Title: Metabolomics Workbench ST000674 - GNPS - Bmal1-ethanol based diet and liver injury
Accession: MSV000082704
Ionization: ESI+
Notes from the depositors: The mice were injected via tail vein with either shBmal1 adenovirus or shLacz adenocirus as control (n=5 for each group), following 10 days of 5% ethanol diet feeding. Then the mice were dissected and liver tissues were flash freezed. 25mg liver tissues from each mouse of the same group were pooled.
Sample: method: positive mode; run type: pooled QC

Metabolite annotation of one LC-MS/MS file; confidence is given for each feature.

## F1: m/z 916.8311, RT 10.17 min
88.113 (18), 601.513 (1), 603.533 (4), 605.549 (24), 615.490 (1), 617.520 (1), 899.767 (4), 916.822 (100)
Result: No confident match or formula.

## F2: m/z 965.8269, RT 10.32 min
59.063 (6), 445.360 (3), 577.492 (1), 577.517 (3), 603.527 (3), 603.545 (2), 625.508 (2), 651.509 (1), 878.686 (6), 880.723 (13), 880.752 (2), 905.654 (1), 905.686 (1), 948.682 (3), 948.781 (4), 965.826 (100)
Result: Composition C61H109N2O6+; not identified further. Another ion of the same compound would help confirm this.

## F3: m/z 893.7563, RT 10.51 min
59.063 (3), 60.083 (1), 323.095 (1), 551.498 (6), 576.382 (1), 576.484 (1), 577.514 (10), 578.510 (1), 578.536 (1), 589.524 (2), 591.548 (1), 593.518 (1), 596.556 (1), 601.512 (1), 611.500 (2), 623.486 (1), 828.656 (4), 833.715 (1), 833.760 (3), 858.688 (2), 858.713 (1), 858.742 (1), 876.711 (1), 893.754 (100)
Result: Ion formula probably C56H102NaO6+.
